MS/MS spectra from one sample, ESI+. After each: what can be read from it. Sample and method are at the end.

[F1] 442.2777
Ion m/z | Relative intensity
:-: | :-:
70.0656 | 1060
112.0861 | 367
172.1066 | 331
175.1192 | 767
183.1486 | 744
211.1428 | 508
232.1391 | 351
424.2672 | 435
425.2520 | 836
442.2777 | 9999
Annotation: Assigned ions: 425.2520 C19H33N6O5+, 175.1192 C6H15N4O2+, 70.0656 C4H8N+. C19H36N7O5+; most likely C19H35N7O5 as [M+H]+. No structure assigned. Confidence 0.96.

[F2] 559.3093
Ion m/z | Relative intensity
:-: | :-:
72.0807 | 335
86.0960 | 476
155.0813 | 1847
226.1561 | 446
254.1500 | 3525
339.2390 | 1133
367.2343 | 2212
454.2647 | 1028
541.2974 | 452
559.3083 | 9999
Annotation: Fragment formulas: 367.2343 C18H31N4O4+, 339.2390 C17H31N4O3+, 254.1500 C12H20N3O3+, 155.0813 C7H11N2O2+. C24H43N6O9+; most likely C24H42N6O9 as [M+H]+. No structure assigned. Confidence 0.95.
Ranked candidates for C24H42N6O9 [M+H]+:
  CC(C)CC(NC(=O)C(NC(=O)CNC(=O)C1CCCN1)C(C)C)C(=O)NC(CO)C(=O)NC(CO)C(=O)O 0.23
  CCC(C)C(NC(=O)C(NC(=O)CNC(=O)C1CCCN1)C(C)C)C(=O)NC(CO)C(=O)NC(CO)C(=O)O (in silico) 0.04
  other 0.73

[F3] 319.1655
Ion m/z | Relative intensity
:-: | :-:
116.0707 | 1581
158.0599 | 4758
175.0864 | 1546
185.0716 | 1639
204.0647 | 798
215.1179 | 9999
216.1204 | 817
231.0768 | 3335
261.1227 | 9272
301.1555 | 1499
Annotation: Main product ions: 261.1227 C14H17N2O3+, 231.0768 C12H11N2O3+, 215.1179 C13H15N2O+, 185.0716 C11H9N2O+, 158.0599 C10H8NO+, 116.0707 C5H10NO2+. C17H23N2O4+; most likely C17H22N2O4 as [M+H]+. No structure assigned. Confidence 0.77.

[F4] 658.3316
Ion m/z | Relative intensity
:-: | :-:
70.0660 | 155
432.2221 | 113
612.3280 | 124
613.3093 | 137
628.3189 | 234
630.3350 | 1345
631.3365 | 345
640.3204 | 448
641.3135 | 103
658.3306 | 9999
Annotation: Formula C33H42F3N7O4 ([M+H]+), rings plus double bonds: 15. No structure assigned.

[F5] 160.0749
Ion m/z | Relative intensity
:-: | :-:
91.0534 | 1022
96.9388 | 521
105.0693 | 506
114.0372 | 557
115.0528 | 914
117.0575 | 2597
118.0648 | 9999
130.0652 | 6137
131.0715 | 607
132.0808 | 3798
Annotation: Assigned ions: 132.0808 C9H10N+, 130.0652 C9H8N+, 118.0648 C8H8N+. The ion is C10H10NO+. Confidence 1.00.

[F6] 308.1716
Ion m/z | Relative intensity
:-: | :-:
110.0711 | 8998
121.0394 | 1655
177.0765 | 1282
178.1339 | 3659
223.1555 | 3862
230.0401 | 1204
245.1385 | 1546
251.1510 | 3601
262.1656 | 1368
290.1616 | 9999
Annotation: Assigned ions: 290.1616 C14H20N5O2+, 223.1555 C11H19N4O+, 178.1339 C10H16N3+, 110.0711 C5H8N3+. C14H22N5O3+; most likely C14H21N5O3 as [M+H]+. No structure assigned. Confidence 0.91.
Ranked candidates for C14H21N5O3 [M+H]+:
  CC(C)CC1NC(=O)CNC(=O)C(Cc2cnc[nH]2)NC1=O (in silico) 0.11
  CC(C)CC1NC(=O)C(Cc2cnc[nH]2)NC(=O)CNC1=O (in silico) 0.09
  other 0.80

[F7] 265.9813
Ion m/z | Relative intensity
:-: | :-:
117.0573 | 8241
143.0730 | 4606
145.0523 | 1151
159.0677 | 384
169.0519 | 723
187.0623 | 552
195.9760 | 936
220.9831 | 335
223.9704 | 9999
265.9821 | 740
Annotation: Assigned ions: 223.9704 C9H7BrNO+, 195.9760 C8H7BrN+. Best ion formula, uncertain: C11H9BrNO2+. Confidence 0.79.

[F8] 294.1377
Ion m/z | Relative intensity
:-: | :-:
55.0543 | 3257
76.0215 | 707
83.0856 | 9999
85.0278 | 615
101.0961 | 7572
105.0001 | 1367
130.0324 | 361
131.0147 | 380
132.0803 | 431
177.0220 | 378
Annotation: Fragments: 101.0961 C6H13O+, 83.0856 C6H11+. The ion is C12H24NO5S+. Confidence 0.92.

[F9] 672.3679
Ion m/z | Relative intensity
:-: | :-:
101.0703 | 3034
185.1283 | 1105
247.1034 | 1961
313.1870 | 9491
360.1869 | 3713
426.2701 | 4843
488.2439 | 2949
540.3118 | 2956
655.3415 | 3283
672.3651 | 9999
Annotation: Assigned ions: 655.3415 C28H47N8O10+, 101.0703 C4H9N2O+. C28H50N9O10+; most likely C28H49N9O10 as [M+H]+. No structure assigned. Confidence 0.99.

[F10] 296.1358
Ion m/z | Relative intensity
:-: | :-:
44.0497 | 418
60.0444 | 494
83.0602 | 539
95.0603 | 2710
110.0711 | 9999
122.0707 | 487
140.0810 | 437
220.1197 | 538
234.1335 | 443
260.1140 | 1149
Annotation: Peaks explained: 260.1140 C12H14N5O2+, 220.1197 C10H14N5O+, 110.0711 C5H8N3+, 95.0603 C5H7N2+, 83.0602 C4H7N2+, 60.0444 C2H6NO+. Best ion formula, uncertain: C12H18N5O4+. Confidence 0.78.

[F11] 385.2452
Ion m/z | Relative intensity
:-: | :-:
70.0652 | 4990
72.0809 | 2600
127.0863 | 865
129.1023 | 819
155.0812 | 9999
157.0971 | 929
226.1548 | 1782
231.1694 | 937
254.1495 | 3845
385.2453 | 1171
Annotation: Peaks explained: 254.1495 C12H20N3O3+, 155.0812 C7H11N2O2+, 72.0809 C4H10N+, 70.0652 C4H8N+. C18H33N4O5+; most likely C18H32N4O5 as [M+H]+. No structure assigned. Confidence 1.00.
Ranked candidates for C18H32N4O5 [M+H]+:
  CC(C)CC(NC(=O)C(NC(=O)CNC(=O)C1CCCN1)C(C)C)C(=O)O (in silico) 0.10
  CCC(C)C(NC(=O)C(NC(=O)CNC(=O)C1CCCN1)C(C)C)C(=O)O (in silico) 0.07
  other 0.83

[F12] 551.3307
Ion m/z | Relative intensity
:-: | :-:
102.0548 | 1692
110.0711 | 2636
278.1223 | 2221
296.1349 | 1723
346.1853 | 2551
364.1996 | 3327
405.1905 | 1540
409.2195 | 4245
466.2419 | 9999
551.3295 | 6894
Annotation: Peaks explained: 466.2419 C20H32N7O6+, 409.2195 C18H29N6O5+, 296.1349 C12H18N5O4+, 110.0711 C5H8N3+, 102.0548 C4H8NO2+. Best formula C25H42N8O6 as [M+H]+; not identified further.

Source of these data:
Species: Homo sapiens
Mass spectrometer: 6545 Q-TOF LC/MS
Dose: 40 uL injection
Study: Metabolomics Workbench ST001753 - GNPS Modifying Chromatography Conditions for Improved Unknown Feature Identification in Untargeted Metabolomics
